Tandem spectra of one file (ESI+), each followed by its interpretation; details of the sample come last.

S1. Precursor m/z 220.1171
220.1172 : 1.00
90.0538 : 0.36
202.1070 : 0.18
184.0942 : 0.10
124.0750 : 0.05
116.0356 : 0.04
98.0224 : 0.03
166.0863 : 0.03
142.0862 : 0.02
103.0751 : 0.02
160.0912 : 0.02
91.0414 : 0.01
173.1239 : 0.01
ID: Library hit: pantothenic acid; C9H17NO5; [M+H]+; C(O)C(C)(C)C(O)C(=O)NCCC(=O)O. Stereochemistry is not determined. Compound class: Organic oxygen compounds > Organooxygen compounds. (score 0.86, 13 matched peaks). Retention time: 0.8 min.
Fragment ions: 90.0538 C3H8NO2+; 103.0751 C5H11O2+ from *C(O)C(C)(C)CO; 124.0750 C7H10NO+ (C2H8O4 lost); 142.0862 C7H12NO2+ (C2H6O3 lost); 166.0863 C9H12NO2+ (3 H2O lost); 202.1070 C9H16NO4+ (H2O lost); 220.1172 C9H18NO5+ precursor

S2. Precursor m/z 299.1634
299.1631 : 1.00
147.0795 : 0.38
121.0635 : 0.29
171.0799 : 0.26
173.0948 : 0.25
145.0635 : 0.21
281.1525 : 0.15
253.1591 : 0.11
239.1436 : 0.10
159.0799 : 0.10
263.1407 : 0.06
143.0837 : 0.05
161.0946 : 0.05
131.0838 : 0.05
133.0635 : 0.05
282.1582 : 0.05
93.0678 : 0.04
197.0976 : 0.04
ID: Composition C19H23O3+; not identified further. (p = 1.00). Retention time: 3.7 min.
Fragment ions: 133.0635 C9H9O+; 145.0635 C10H9O+; 147.0795 C10H11O+; 159.0799 C11H11O+; 171.0799 C12H11O+; 173.0948 C12H13O+; 239.1436 C17H19O+ (C2H4O2 lost); 253.1591 C18H21O+ (CH2O2 lost); 281.1525 C19H21O2+ (H2O lost); 299.1631 C19H23O3+ precursor

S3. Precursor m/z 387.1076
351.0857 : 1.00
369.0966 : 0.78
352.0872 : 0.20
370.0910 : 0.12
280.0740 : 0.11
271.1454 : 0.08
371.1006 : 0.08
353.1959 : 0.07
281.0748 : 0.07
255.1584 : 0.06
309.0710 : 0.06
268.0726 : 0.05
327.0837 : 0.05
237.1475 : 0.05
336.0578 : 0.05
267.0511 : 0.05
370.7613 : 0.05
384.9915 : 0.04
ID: Likely formula C20H18O8 ([M+H]+, ion C20H19O8+). (p = 0.92). Retention time: 4.0 min.
Ranked candidates for C20H18O8 [M+H]+: CC(=O)CCCC(O)c1c(O)cc2c(c1O)C(=O)c1c(O)cc(O)cc1C2=O, p=29%; versicolorone, CC(=O)CCC(CO)c1c(O)cc2c(c1O)C(=O)c1c(O)cc(O)cc1C2=O, p=13%; something else, p=58%
Fragment ions: 280.0740 C17H12O4+•; 327.0837 C18H15O6+ (C2H4O2 lost); 351.0857 C20H15O6+ (2 H2O lost); 369.0966 C20H17O7+ (H2O lost)

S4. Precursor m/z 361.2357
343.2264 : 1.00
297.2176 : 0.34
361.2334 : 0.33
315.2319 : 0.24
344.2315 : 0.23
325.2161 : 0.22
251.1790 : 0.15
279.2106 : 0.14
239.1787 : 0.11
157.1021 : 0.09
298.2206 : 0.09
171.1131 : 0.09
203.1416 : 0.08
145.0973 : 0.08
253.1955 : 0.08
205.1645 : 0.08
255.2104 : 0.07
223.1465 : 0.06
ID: Likely formula C22H32O4 ([M+H]+, ion C22H33O4+). (p = 0.92). Retention time: 4.5 min.
Ranked candidates for C22H32O4 [M+H]+: CC(C(=O)O)C1CCC2C3CCC4CC5CCC4(C)C3(O5)C(=O)CC12C, p=10%; CC(=O)C1(O)CCC2C3CC=C4CC(OC=O)CCC4(C)C3CCC21C, p=3%; CC(=O)C1(C(=O)O)CCC2C3CC=C4CC(O)CCC4(C)C3CCC21C, p=3%; something else, p=84%
Fragment ions: 203.1416 C14H19O+; 239.1787 C18H23+; 251.1790 C19H23+; 253.1955 C19H25+; 255.2104 C19H27+; 279.2106 C21H27+ (CH6O4 lost); 315.2319 C21H31O2+ (CH2O2 lost); 325.2161 C22H29O2+ (2 H2O lost); 343.2264 C22H31O3+ (H2O lost); 361.2334 C22H33O4+ precursor

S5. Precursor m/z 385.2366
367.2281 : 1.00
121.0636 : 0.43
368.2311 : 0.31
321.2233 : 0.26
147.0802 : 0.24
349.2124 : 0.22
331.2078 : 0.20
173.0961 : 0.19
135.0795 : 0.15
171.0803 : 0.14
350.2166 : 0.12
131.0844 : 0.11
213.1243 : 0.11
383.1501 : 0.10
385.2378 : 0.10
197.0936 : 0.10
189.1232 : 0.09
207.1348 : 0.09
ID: Likely formula C24H32O4 ([M+H]+, ion C24H33O4+). (p = 0.91). Retention time: 4.6 min.
Ranked candidates for C24H32O4 [M+H]+: CC(CCC(=O)O)C1CCC2C3CCC4=CC(=O)C=CC4(C)C3CC(=O)C12C, p=29%; CC12C=CC(=O)C=C1CCC1C2CCC2(C)C1C1CCC1C2(O)CCC(=O)O, p=7%; something else, p=64%
Fragment ions: 121.0636 C8H9O+; 131.0844 C10H11+; 135.0795 C9H11O+; 147.0802 C10H11O+; 171.0803 C12H11O+; 173.0961 C12H13O+; 367.2281 C24H31O3+ (H2O lost); 385.2378 C24H33O4+ precursor

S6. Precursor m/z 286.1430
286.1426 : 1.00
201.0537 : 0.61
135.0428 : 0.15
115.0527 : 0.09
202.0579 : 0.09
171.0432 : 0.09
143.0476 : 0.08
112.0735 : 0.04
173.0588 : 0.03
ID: [M+H]+ of Piperine (C17H19NO3); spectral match. O=C(C=CC=Cc1ccc2c(c1)OCO2)N1CCCCC1. Belongs to Alkaloids and derivatives. Retention time: 5.0 min.
Fragment ions: 135.0428 C8H7O2+; 171.0432 C11H7O2+; 173.0588 C11H9O2+ from *C=CC=Cc1ccc2c(c1)OCO2; 201.0537 C12H9O3+ from *C(=O)C=CC=Cc1ccc2c(c1)OCO2; 286.1426 C17H20NO3+ precursor

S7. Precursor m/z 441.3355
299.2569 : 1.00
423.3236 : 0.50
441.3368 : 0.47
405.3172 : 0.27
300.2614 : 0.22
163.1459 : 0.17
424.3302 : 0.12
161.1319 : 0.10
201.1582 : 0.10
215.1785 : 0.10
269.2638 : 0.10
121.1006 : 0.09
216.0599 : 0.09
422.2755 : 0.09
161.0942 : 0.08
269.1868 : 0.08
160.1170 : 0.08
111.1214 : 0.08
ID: Composition C29H45O3+; not identified further. (p = 0.98). Retention time: 5.4 min.
Fragment ions: 121.1006 C9H13+; 161.1319 C12H17+; 215.1785 C16H23+; 299.2569 C18H35O3+; 423.3236 C29H43O2+ (H2O lost); 424.3302 C29H44O2+•; 441.3368 C29H45O3+ precursor

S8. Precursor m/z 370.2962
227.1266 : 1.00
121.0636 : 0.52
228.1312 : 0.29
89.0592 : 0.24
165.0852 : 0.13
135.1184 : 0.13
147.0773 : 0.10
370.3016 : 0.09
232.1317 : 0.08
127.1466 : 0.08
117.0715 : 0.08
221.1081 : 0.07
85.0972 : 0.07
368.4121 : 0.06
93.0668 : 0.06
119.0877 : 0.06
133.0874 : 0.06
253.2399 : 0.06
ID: Composition C21H40NO4+; not identified further. (p = 0.91). Retention time: 6.4 min.
Fragment ions: 121.0636 C8H9O+; 227.1266 C12H19O4+

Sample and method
Sample origin: Homo sapiens
MS platform: maXis
Study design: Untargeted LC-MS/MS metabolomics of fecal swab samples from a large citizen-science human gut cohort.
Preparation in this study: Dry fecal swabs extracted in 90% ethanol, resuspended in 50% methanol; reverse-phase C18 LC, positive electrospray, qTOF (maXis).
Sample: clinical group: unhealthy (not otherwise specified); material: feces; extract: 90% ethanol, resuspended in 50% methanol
Dataset: AmericanGut3K dataset
Repository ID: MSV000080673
